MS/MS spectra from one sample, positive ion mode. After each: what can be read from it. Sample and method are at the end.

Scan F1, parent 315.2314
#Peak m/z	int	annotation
315.2315	100	precursor
193.1224	94	C12H17O2+
135.1168	60	C10H15+
93.0704	50	C7H9+
259.1692	47	C17H23O2+ loss of C4H8
81.0705	31	C6H9+
235.1691	26	C15H23O2+ loss of C6H8
233.1525	20
109.1016	19	C8H13+
221.1534	19	C14H21O2+ loss of C7H10
Annotation: Ion C21H31O2+, likely [M+H]+ of C21H30O2; structure open. (p = 0.95). tR 29.6 min.
Structure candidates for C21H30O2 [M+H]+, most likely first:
- delta9-Tetrahydrocannabinol, CCCCCc1cc(O)c2c(c1)OC(C)(C)C1CCC(C)=CC21 (21%)
- Cannabidiol, C=C(C)C1CCC(C)=CC1c1c(O)cc(CCCCC)cc1O (19%)
- Isotetrahydrocannabinol, C=C(C)C1CCC2(C)CC1c1c(O)cc(CCCCC)cc1O2 (4%)
- C=C(C)C1CCC=C(C)C1c1c(O)cc(CCCCC)cc1O (4%)
- CC=CC1CCC(C)=CC1c1c(O)cc(CCCCC)cc1O (4%)
- other (48%)

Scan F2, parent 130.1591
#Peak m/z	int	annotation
130.1591	100	precursor
85.1018	48	C6H13+ loss of C2H7N
57.0708	29	C4H9+ loss of C4H11N
72.0814	7	C4H10N+ loss of C4H10
103.0872	6
86.1051	5
58.0658	3	C3H8N+ loss of C5H12
74.0970	2	C4H12N+ loss of C4H8
Annotation: Ion formula C8H20N+; adduct and structure open. Likely class: Organonitrogen compounds. Possibly formed in the source. (p = 0.97). tR 29.3 min.

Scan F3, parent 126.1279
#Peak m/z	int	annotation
58.0660	100	C3H8N+ loss of C5H8
86.0970	45	C5H12N+ loss of C3H4
126.1278	27	precursor
Annotation: Ion formula C8H16N+; adduct and structure open. Possibly formed in the source. (p = 0.97). tR 29.5 min.

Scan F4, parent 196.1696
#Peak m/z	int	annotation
196.1695	100	precursor
95.0857	1	C7H11+
84.0449	1	C4H6NO+
81.0705	1	C6H9+
Annotation: Ion formula C12H22NO+; adduct and structure open. (p = 1.00). tR 29.3 min.

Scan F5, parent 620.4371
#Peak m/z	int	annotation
89.0602	100	C4H9O2+
57.0708	56	C4H9+
133.0860	54	C6H13O3+
277.2157	24	C18H29O2+
233.1898	19	C16H25O+
121.0650	19	C8H9O+
87.0446	17	C4H7O2+
165.0911	14	C10H13O2+
147.0804	9	C10H11O+
177.1123	7	C8H17O4+
Annotation: Ion C32H62NO10+, likely [M+NH4]+ of C32H58O10; structure open. (p = 0.98). tR 29.4 min.
Structure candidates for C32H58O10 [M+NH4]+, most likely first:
- Igepal CA, CC(C)(C)CC(C)(C)c1ccc(OCCOCCOCCOCCOCCOCCOCCOCCOCCO)cc1 (48%)
- CCCCCCCCc1ccc(OCCOCCOCCOCCOCCOCCOCCOCCOCCO)cc1 (10%)
- other (42%)

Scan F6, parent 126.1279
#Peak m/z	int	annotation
58.0660	100	C3H8N+ loss of C5H8
86.0970	39	C5H12N+ loss of C3H4
126.1278	26	precursor
Annotation: Ion formula C8H16N+; adduct and structure open. Possibly formed in the source. (p = 0.97). tR 29.4 min.

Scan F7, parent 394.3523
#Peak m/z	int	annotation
89.0602	100
57.0708	56	C4H9+
71.0863	53	C5H11+
133.0858	32
85.1016	26	C6H13+
195.1232	13	C8H19O5+
376.2607	12
100.1124	10
107.0707	8	C4H11O3+
Annotation: Ion C21H48NO5+, likely [M+NH4]+ of C21H44O5; structure open. Likely class: Organooxygen compounds. (p = 0.96). tR 29.4 min.
Structure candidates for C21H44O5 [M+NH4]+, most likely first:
- 2-[2-[2-(2-tridecoxyethoxy)ethoxy]ethoxy]ethanol, CCCCCCCCCCCCCOCCOCCOCCOCCO (30%)
- 2-[2-[2-[2-(11-methyldodecoxy)ethoxy]ethoxy]ethoxy]ethanol, CC(C)CCCCCCCCCCOCCOCCOCCOCCO (5%)
- other (65%)

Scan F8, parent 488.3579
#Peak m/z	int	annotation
89.0602	100
86.0970	63
133.0860	49
57.0708	49	C4H9+
121.0650	37	C8H9O+
165.0910	35	C10H13O2+
233.1898	18	C16H25O+
277.2159	18
177.1121	11
147.0803	8	C10H11O+
Annotation: Ion formula C26H50NO7+; adduct and structure open. Likely class: Benzene and substituted derivatives. (p = 1.00). tR 29.4 min.

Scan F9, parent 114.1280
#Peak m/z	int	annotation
114.1279	100	precursor
55.0551	7	C4H7+ loss of C3H9N
69.0707	6	C5H9+ loss of C2H7N
97.1016	3	C7H13+ loss of NH3
71.0861	2	C5H11+ loss of C2H5N
70.0657	1	C4H8N+ loss of C3H8
70.0741	1
58.0658	1	C3H8N+ loss of C4H8
96.0812	1
Annotation: Ion C7H16N+, likely [M+H]+ of C7H15N; structure open. (p = 0.99). tR 29.4 min.
Structure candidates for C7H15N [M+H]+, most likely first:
- Azocane, C1CCCNCCC1 (10%)
- 2,6-Dimethylpiperidine, CC1CCCC(C)N1 (4%)
- hept-6-en-1-amine, C=CCCCCCN (3%)
- N-ethenyl-3-methylbutan-1-amine, C=CNCCC(C)C (3%)
- other (80%)

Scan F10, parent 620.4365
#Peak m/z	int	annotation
89.0602	100	C4H9O2+
57.0708	56	C4H9+
133.0860	46	C6H13O3+
277.2158	23	C18H29O2+
233.1896	19	C16H25O+
121.0650	19	C8H9O+
87.0446	14	C4H7O2+
165.0910	13	C10H13O2+
147.0803	9	C10H11O+
177.1122	9	C8H17O4+
Annotation: Ion C32H62NO10+, likely [M+NH4]+ of C32H58O10; structure open. (p = 0.97). tR 29.3 min.
Structure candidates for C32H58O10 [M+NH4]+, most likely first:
- Igepal CA, CC(C)(C)CC(C)(C)c1ccc(OCCOCCOCCOCCOCCOCCOCCOCCOCCO)cc1 (48%)
- CCCCCCCCc1ccc(OCCOCCOCCOCCOCCOCCOCCOCCOCCO)cc1 (10%)
- other (42%)

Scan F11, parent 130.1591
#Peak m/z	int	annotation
130.1590	100	precursor
85.1017	45	C6H13+ loss of C2H7N
57.0707	30	C4H9+ loss of C4H11N
72.0813	5	C4H10N+ loss of C4H10
58.0659	3	C3H8N+ loss of C5H12
103.0867	3
74.0971	2	C4H12N+ loss of C4H8
86.1050	2
Annotation: Ion formula C8H20N+; adduct and structure open. Likely class: Organonitrogen compounds. Possibly formed in the source. (p = 0.97). tR 29.3 min.

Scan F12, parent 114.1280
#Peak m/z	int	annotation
114.1280	100	precursor
55.0551	7	C4H7+ loss of C3H9N
69.0706	6	C5H9+ loss of C2H7N
97.1015	2	C7H13+ loss of NH3
71.0861	2	C5H11+ loss of C2H5N
58.0659	1	C3H8N+ loss of C4H8
70.0663	1
Annotation: Ion C7H16N+, likely [M+H]+ of C7H15N; structure open. (p = 0.99). tR 29.5 min.
Structure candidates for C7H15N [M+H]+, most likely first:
- Azocane, C1CCCNCCC1 (10%)
- 2,6-Dimethylpiperidine, CC1CCCC(C)N1 (4%)
- hept-6-en-1-amine, C=CCCCCCN (3%)
- N-ethenyl-3-methylbutan-1-amine, C=CNCCC(C)C (3%)
- other (80%)

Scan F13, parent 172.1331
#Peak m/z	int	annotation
74.0607	100
100.1124	80
109.1015	65	C8H13+ loss of CH5NO2
99.0809	38	C6H11O+ loss of C3H7NO
126.0914	36
58.0660	31
67.0550	28	C5H7+
130.1591	23
86.0606	20
83.0861	14	C6H11+ loss of C3H7NO2
Annotation: Ion formula C9H18NO2+; adduct and structure open. (p = 1.00). tR 29.4 min.

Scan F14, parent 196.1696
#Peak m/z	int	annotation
158.1540	100	C9H20NO+ loss of C3H2
81.0701	81	C6H9+
83.0863	71	C6H11+
69.0708	71	C5H9+
55.0549	59	C4H7+
57.0707	56	C4H9+
93.0700	55	C7H9+
138.1275	54	C9H16N+ loss of C3H6O
141.0004	51
54.0537	40
Annotation: Ion formula C12H22NO+; adduct and structure open. (p = 0.95). tR 29.3 min.
Structure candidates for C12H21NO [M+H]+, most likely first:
- N-prop-2-ynylnonanamide, C#CCNC(=O)CCCCCCCC (30%)
- other (70%)

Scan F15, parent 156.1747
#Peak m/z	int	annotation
156.1746	100	precursor
58.0660	10	C3H8N+ loss of C7H14
126.1277	8	C8H16N+ loss of C2H6
140.1432	6	C9H18N+ loss of CH4
69.0705	3	C5H9+ loss of C5H13N
72.0814	3	C4H10N+ loss of C6H12
141.1510	3
74.0970	2	C4H12N+ loss of C6H10
55.0551	2	C4H7+
100.1122	2	C6H14N+ loss of C4H8
Annotation: Ion formula C10H22N+; adduct and structure open. (p = 1.00). tR 29.5 min.
Structure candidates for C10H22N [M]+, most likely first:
- 1,1,4,4-tetramethylazepan-1-ium, CC1(C)CCC[N+](C)(C)CC1 (10%)
- 1,1,2,2,3,3-hexamethylpyrrolidin-1-ium, CC1(C)CC[N+](C)(C)C1(C)C (4%)
- other (86%)

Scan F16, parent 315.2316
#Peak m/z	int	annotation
315.2312	100	precursor
193.1222	95	C12H17O2+
135.1168	63	C10H15+
93.0703	58	C7H9+
259.1688	43	C17H23O2+ loss of C4H8
81.0705	39	C6H9+
235.1686	24	C15H23O2+ loss of C6H8
233.1535	23	C15H21O2+ loss of C6H10
221.1532	20	C14H21O2+ loss of C7H10
109.1014	19	C8H13+
Annotation: Ion C21H31O2+, likely [M+H]+ of C21H30O2; structure open. (p = 0.95). tR 29.4 min.
Structure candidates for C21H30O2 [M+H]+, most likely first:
- delta9-Tetrahydrocannabinol, CCCCCc1cc(O)c2c(c1)OC(C)(C)C1CCC(C)=CC21 (21%)
- Cannabidiol, C=C(C)C1CCC(C)=CC1c1c(O)cc(CCCCC)cc1O (19%)
- Isotetrahydrocannabinol, C=C(C)C1CCC2(C)CC1c1c(O)cc(CCCCC)cc1O2 (4%)
- C=C(C)C1CCC=C(C)C1c1c(O)cc(CCCCC)cc1O (4%)
- CC=CC1CCC(C)=CC1c1c(O)cc(CCCCC)cc1O (4%)
- other (48%)

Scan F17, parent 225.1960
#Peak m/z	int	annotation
207.1855	100	C13H23N2+ loss of H2O
225.1958	43	precursor
208.1892	12
69.0456	7	C3H5N2+
95.0608	7	C5H7N2+
Annotation: Ion C13H25N2O+, likely [M+H]+ of C13H24N2O; structure open. (p = 0.95). tR 29.4 min.
Structure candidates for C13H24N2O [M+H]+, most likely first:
- 1-(1H-imidazol-2-yl)decan-1-ol, CCCCCCCCCC(O)c1ncc[nH]1 (36%)
- 1-(1H-imidazol-2-yl)decan-2-ol, CCCCCCCCC(O)Cc1ncc[nH]1 (12%)
- CCCCCCCCCC(O)c1cnc[nH]1 (in silico) (4%)
- other (48%)

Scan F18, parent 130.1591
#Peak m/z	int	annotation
130.1590	100	precursor
85.1017	43	C6H13+ loss of C2H7N
57.0708	25	C4H9+ loss of C4H11N
72.0814	7	C4H10N+ loss of C4H10
103.0868	7
86.1051	5
74.0970	5	C4H12N+ loss of C4H8
58.0660	3	C3H8N+ loss of C5H12
Annotation: Ion formula C8H20N+; adduct and structure open. Likely class: Organonitrogen compounds. Possibly formed in the source. (p = 0.97). tR 29.4 min.

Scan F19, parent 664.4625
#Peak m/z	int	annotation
89.0602	100	C4H9O2+
57.0708	57	C4H9+
133.0859	51	C6H13O3+
233.1898	22	C16H25O+
277.2159	22	C18H29O2+
87.0446	19	C4H7O2+
121.0649	16	C8H9O+
165.0909	11	C10H13O2+
147.0802	9	C10H11O+
177.1124	6	C8H17O4+
Annotation: Ion C34H66NO11+, likely [M+NH4]+ of C34H62O11; structure open. (p = 0.98). tR 29.4 min.
Structure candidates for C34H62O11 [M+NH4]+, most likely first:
- Oxtoxynol-10, CC(C)(C)CC(C)(C)c1ccc(OCCOCCOCCOCCOCCOCCOCCOCCOCCOCCO)cc1 (48%)
- CCCCCCCCc1ccc(OCCOCCOCCOCCOCCOCCOCCOCCOCCOCCO)cc1 (10%)
- other (42%)

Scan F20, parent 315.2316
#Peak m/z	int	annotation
193.1223	100	C12H17O2+
315.2314	79	precursor
135.1168	54	C10H15+
93.0703	50	C7H9+
259.1690	40	C17H23O2+ loss of C4H8
81.0705	31	C6H9+
233.1529	20	C15H21O2+ loss of C6H10
109.1013	19	C8H13+
235.1695	18	C15H23O2+ loss of C6H8
107.0858	17	C8H11+
Annotation: Ion C21H31O2+, likely [M+H]+ of C21H30O2; structure open. (p = 0.95). tR 29.5 min.
Structure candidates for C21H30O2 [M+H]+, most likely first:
- delta9-Tetrahydrocannabinol, CCCCCc1cc(O)c2c(c1)OC(C)(C)C1CCC(C)=CC21 (21%)
- Cannabidiol, C=C(C)C1CCC(C)=CC1c1c(O)cc(CCCCC)cc1O (19%)
- Isotetrahydrocannabinol, C=C(C)C1CCC2(C)CC1c1c(O)cc(CCCCC)cc1O2 (4%)
- C=C(C)C1CCC=C(C)C1c1c(O)cc(CCCCC)cc1O (4%)
- CC=CC1CCC(C)=CC1c1c(O)cc(CCCCC)cc1O (4%)
- other (48%)

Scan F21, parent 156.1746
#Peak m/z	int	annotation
126.1277	100	C8H16N+ loss of C2H6
140.1432	69	C9H18N+ loss of CH4
141.1514	42
74.0971	14	C4H12N+ loss of C6H10
58.0659	13	C3H8N+ loss of C7H14
95.0494	13
100.1122	12	C6H14N+ loss of C4H8
95.0861	11
116.1434	10	C7H18N+ loss of C3H4
127.1310	9
Annotation: Ion formula C10H22N+; adduct and structure open. (p = 0.98). tR 29.3 min.

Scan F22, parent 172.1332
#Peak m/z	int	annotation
74.0608	100
100.1125	88
109.1015	62	C8H13+ loss of CH5NO2
99.0809	42	C6H11O+ loss of C3H7NO
126.0915	38
58.0660	32
67.0550	29	C5H7+
130.1590	28
86.0606	17
112.1126	14
Annotation: Ion formula C9H18NO2+; adduct and structure open. (p = 1.00). tR 29.6 min.

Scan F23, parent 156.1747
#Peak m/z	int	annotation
156.1747	100	precursor
58.0660	9	C3H8N+ loss of C7H14
126.1276	7	C8H16N+ loss of C2H6
140.1434	7	C9H18N+ loss of CH4
74.0972	3	C4H12N+ loss of C6H10
55.0551	3	C4H7+
69.0705	3	C5H9+ loss of C5H13N
141.1513	2
72.0813	2	C4H10N+ loss of C6H12
100.1125	2	C6H14N+ loss of C4H8
Annotation: Ion formula C10H22N+; adduct and structure open. (p = 1.00). tR 29.3 min.
Structure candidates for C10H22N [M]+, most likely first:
- 1,1,4,4-tetramethylazepan-1-ium, CC1(C)CCC[N+](C)(C)CC1 (10%)
- 1,1,2,2,3,3-hexamethylpyrrolidin-1-ium, CC1(C)CC[N+](C)(C)C1(C)C (4%)
- other (86%)

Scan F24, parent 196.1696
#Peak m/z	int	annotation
83.0859	100	C6H11+
55.0550	72	C4H7+
69.0705	67	C5H9+
158.1535	55	C9H20NO+ loss of C3H2
91.0551	51	C7H7+
97.1352	44
58.0800	41
72.0448	41	C3H6NO+
57.0706	40	C4H9+
67.0661	39
Annotation: Ion formula C12H22NO+; adduct and structure open. (p = 0.97). tR 29.5 min.
Structure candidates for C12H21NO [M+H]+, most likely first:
- N-non-8-enylprop-2-enamide, C=CCCCCCCCNC(=O)C=C (20%)
- 3-non-8-enoxypropanenitrile, C=CCCCCCCCOCCC#N (4%)
- 2-(5-methyl-2-propan-2-ylcyclohexyl)oxyacetonitrile, CC1CCC(C(C)C)C(OCC#N)C1 (3%)
- other (73%)

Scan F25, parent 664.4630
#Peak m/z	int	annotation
89.0602	100	C4H9O2+
57.0708	55	C4H9+
133.0860	48	C6H13O3+
233.1898	23	C16H25O+
277.2160	21	C18H29O2+
87.0446	21	C4H7O2+
121.0649	16	C8H9O+
165.0908	10	C10H13O2+
147.0803	10	C10H11O+
177.1124	8	C8H17O4+
Annotation: Ion C34H66NO11+, likely [M+NH4]+ of C34H62O11; structure open. (p = 0.98). tR 29.6 min.
Structure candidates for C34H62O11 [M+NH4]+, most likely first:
- Oxtoxynol-10, CC(C)(C)CC(C)(C)c1ccc(OCCOCCOCCOCCOCCOCCOCCOCCOCCOCCO)cc1 (48%)
- CCCCCCCCc1ccc(OCCOCCOCCOCCOCCOCCOCCOCCOCCOCCO)cc1 (10%)
- other (42%)

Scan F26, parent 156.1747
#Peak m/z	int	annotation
126.1278	100	C8H16N+ loss of C2H6
140.1433	62	C9H18N+ loss of CH4
141.1515	32
100.1126	15	C6H14N+ loss of C4H8
58.0660	13	C3H8N+ loss of C7H14
95.0495	13
74.0971	12	C4H12N+ loss of C6H10
116.1436	10	C7H18N+ loss of C3H4
90.9772	8
95.0859	7
Annotation: Ion formula C10H22N+; adduct and structure open. (p = 0.98). tR 29.5 min.

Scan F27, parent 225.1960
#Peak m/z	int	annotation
207.1855	100	C13H23N2+ loss of H2O
225.1958	44	precursor
208.1889	15
69.0454	7	C3H5N2+
95.0604	5	C5H7N2+
Annotation: Ion C13H25N2O+, likely [M+H]+ of C13H24N2O; structure open. (p = 0.96). tR 29.3 min.
Structure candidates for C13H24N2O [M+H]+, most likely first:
- 1-(1H-imidazol-2-yl)decan-1-ol, CCCCCCCCCC(O)c1ncc[nH]1 (36%)
- 1-(1H-imidazol-2-yl)decan-2-ol, CCCCCCCCC(O)Cc1ncc[nH]1 (12%)
- CCCCCCCCCC(O)c1cnc[nH]1 (in silico) (4%)
- other (48%)

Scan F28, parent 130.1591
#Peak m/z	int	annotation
130.1591	100	precursor
85.1018	48	C6H13+ loss of C2H7N
57.0708	26	C4H9+ loss of C4H11N
72.0814	5	C4H10N+ loss of C4H10
103.0868	4
58.0658	2	C3H8N+ loss of C5H12
74.0970	2	C4H12N+ loss of C4H8
Annotation: Ion formula C8H20N+; adduct and structure open. (p = 0.97). tR 29.4 min.

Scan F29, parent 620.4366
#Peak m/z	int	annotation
89.0602	100	C4H9O2+
57.0708	49	C4H9+
133.0859	44	C6H13O3+
277.2158	19	C18H29O2+
233.1898	18	C16H25O+
121.0650	15	C8H9O+
87.0446	14	C4H7O2+
165.0910	12	C10H13O2+
147.0806	7	C10H11O+
177.1125	7	C8H17O4+
Annotation: Ion C32H62NO10+, likely [M+NH4]+ of C32H58O10; structure open. (p = 0.97). tR 29.6 min.
Structure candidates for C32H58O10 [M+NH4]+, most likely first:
- Igepal CA, CC(C)(C)CC(C)(C)c1ccc(OCCOCCOCCOCCOCCOCCOCCOCCOCCO)cc1 (48%)
- CCCCCCCCc1ccc(OCCOCCOCCOCCOCCOCCOCCOCCOCCO)cc1 (10%)
- other (42%)

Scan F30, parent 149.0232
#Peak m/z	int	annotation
149.0233	100	precursor
121.0285	16	C7H5O2+ loss of CO
73.0654	5
59.0499	3
123.9647	3
105.0337	2	C7H5O+ loss of CO2
132.1021	2
124.9681	2
80.9481	2
65.0395	2	C5H5+ loss of C3O3
Annotation: Ion formula C8H5O3+; adduct and structure open. (p = 1.00). tR 29.5 min.

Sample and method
Study organism: Water
Method: in-house method, reversed-phase LC-HRMS
Material: river water passive sampler extract
